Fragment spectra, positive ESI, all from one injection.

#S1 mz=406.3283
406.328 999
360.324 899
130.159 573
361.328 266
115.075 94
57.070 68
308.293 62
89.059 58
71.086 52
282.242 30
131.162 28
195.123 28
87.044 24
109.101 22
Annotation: Likely formula C23H45NO3 ([M+Na]+, ion C23H45NNaO3+). This ion alone may not settle the call. (p = 0.91). Retention 345 s.
Assigned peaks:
57.070: C4H9+
71.086: C5H11+
115.075: C6H11O2+
130.159: C8H20N+
360.324: C22H43NNaO+ (loss of CH2O2)
406.328: precursor

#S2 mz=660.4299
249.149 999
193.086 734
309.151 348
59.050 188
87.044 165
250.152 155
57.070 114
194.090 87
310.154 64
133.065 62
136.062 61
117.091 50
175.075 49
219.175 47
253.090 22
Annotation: Antioxidant 1035, CC(C)(C)c1cc(CCC(=O)OCCSCCOC(=O)CCc2cc(C(C)(C)C)c(O)c(C(C)(C)C)c2)cc(C(C)(C)C)c1O or a close isomer (C38H58O6S, [M+NH4]+). Likely class: Benzene and substituted derivatives. (p = 0.92). Retention 346 s.
Assigned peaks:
57.070: C4H9+
59.050: C3H7O+
87.044: C4H7O2+
117.091: C6H13O2+
133.065: C9H9O+
175.075: C11H11O2+
193.086: C11H13O3+
219.175: C15H23O+
249.149: C15H21O3+
Candidates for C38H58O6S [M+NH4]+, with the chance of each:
Antioxidant 1035, CC(C)(C)c1cc(CCC(=O)OCCSCCOC(=O)CCc2cc(C(C)(C)C)c(O)c(C(C)(C)C)c2)cc(C(C)(C)C)c1O (38%)
CC(OC(=O)CCc1cc(C(C)(C)C)c(O)c(C(C)(C)C)c1)SC(C)OC(=O)CCc1cc(C(C)(C)C)c(O)c(C(C)(C)C)c1 (7%)
other (55%)

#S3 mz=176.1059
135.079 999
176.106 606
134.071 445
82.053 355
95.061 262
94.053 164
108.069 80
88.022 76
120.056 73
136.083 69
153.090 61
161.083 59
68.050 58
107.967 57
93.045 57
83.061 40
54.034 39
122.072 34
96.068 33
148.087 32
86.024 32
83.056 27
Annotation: The ion is C9H15NNaO+. This ion alone may not settle the call. (p = 0.94). Retention 360 s.
Assigned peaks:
68.050: C4H6N+ (loss of C5H9NaO)
176.106: precursor

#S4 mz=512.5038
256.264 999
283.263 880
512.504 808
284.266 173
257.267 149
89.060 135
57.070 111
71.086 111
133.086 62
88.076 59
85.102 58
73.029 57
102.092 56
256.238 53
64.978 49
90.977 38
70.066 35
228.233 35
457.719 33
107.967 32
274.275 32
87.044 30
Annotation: The ion is C32H66NO3+. (p = 0.99). Retention 362 s.
Assigned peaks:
57.070: C4H9+
71.086: C5H11+
73.029: C3H5O2+
85.102: C6H13+
88.076: C4H10NO+
102.092: C5H12NO+
256.264: C16H34NO+
283.263: C18H35O2+
512.504: precursor

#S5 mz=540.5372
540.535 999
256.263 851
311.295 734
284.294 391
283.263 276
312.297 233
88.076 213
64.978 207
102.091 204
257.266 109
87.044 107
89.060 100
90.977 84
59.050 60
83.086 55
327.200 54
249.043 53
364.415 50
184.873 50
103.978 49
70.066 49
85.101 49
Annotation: The ion is C34H70NO3+. (p = 0.99). Retention 395 s.
Assigned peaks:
59.050: C3H7O+
70.066: C4H8N+
83.086: C6H11+
85.101: C6H13+
87.044: C4H7O2+
88.076: C4H10NO+
102.091: C5H12NO+
256.263: C16H34NO+
283.263: C18H35O2+
284.294: C18H38NO+
311.295: C20H39O2+
540.535: precursor

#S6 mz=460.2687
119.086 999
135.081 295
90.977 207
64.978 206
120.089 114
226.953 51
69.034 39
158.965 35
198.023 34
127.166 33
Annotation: Unknown. Retention 405 s.

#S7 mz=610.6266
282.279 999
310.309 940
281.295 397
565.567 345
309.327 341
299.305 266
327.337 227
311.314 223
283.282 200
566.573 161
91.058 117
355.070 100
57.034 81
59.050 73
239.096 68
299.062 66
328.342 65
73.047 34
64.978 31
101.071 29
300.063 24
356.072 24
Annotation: The ion is C38H80N3O2+. This ion alone may not settle the call. (p = 0.92). Retention 425 s.
Assigned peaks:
57.034: C3H5O+
59.050: C3H7O+
281.295: C18H37N2+
282.279: C18H36NO+
299.305: C18H39N2O+
309.327: C20H41N2+
310.309: C20H40NO+
327.337: C20H43N2O+
565.567: C36H73N2O2+ (loss of C2H7N)

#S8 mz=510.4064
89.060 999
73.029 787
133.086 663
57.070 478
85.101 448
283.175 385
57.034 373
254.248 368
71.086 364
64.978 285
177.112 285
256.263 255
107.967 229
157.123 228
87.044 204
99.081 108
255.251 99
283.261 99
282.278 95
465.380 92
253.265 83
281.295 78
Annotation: The ion is C26H56NO8+. (p = 0.97). Retention 429 s.
Assigned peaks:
57.034: C3H5O+
57.070: C4H9+
71.086: C5H11+
73.029: C3H5O2+
85.101: C6H13+
87.044: C4H7O2+
89.060: C4H9O2+
99.081: C6H11O+
133.086: C6H13O3+
157.123: C9H17O2+
177.112: C8H17O4+
254.248: C16H32NO+
256.263: C16H34NO+
283.175: C12H27O7+
465.380: C25H53O7+ (loss of CH3NO)

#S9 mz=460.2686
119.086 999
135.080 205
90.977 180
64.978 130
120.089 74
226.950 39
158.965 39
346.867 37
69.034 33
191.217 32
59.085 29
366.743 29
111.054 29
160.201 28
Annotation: No annotation. Retention 439 s.

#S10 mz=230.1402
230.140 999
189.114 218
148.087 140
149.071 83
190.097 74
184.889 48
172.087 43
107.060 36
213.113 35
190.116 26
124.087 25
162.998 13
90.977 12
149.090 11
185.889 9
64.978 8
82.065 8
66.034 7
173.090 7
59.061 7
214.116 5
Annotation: The ion is C12H16N5+. (p = 0.94). Retention 461 s.
Assigned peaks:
107.060: C6H7N2+ (loss of C6H9N3)
124.087: C6H10N3+ (loss of C6H6N2)
148.087: C8H10N3+ (loss of C4H6N2)
172.087: C10H10N3+ (loss of C2H6N2)
189.114: C10H13N4+ (loss of C2H3N)
213.113: C12H13N4+ (loss of NH3)
230.140: precursor

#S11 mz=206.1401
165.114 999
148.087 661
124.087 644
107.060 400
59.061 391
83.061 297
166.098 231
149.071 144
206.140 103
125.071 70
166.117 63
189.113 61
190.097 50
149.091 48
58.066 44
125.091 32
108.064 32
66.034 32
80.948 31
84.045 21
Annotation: The ion is C10H16N5+. (p = 1.00). Retention 461 s.
Assigned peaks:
58.066: C3H8N+ (loss of C7H8N4)
59.061: C2H7N2+ (loss of C8H9N3)
83.061: C4H7N2+ (loss of C6H9N3)
107.060: C6H7N2+ (loss of C4H9N3)
124.087: C6H10N3+ (loss of C4H6N2)
148.087: C8H10N3+ (loss of C2H6N2)
165.114: C8H13N4+ (loss of C2H3N)
189.113: C10H13N4+ (loss of NH3)
206.140: precursor

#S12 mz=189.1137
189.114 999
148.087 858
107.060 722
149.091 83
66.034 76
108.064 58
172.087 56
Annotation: The ion is C10H13N4+. (p = 0.99). Retention 461 s.
Assigned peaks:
66.034: C4H4N+ (loss of C6H9N3)
107.060: C6H7N2+ (loss of C4H6N2)
148.087: C8H10N3+ (loss of C2H3N)
172.087: C10H10N3+ (loss of NH3)
189.114: precursor

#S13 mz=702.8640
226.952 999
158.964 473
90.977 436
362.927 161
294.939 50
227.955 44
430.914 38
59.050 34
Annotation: Not annotated. Retention 462 s.

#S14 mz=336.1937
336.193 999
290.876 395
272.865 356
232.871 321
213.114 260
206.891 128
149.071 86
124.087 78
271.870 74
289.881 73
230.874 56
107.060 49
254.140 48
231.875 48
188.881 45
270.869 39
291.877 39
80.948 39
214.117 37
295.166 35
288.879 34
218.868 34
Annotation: Unknown. Retention 463 s.

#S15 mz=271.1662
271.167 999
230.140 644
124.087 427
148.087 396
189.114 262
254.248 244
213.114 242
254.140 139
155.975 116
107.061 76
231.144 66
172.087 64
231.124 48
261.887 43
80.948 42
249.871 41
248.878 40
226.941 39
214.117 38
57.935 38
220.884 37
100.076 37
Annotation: The ion is C14H19N6+. This ion alone may not settle the call. (p = 0.95). Retention 463 s.
Assigned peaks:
107.061: C6H7N2+ (loss of C8H12N4)
124.087: C6H10N3+ (loss of C8H9N3)
148.087: C8H10N3+ (loss of C6H9N3)
172.087: C10H10N3+ (loss of C4H9N3)
189.114: C10H13N4+ (loss of C4H6N2)
213.114: C12H13N4+ (loss of C2H6N2)
230.140: C12H16N5+ (loss of C2H3N)
254.140: C14H16N5+ (loss of NH3)
271.167: precursor

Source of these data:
Source: Philinopsis speciosa
MS platform: Q Exactive
Preparation in this study: C18 reversed-phase UHPLC, Thermo Q Exactive, positive mode LC-MS/MS.
This injection: method: C18 RP UHPLC, positive LC-MS/MS, Q Exactive
Dataset: Kulomo-related molecule 94NPD1
Keywords: kulomo, metabolite
Accession: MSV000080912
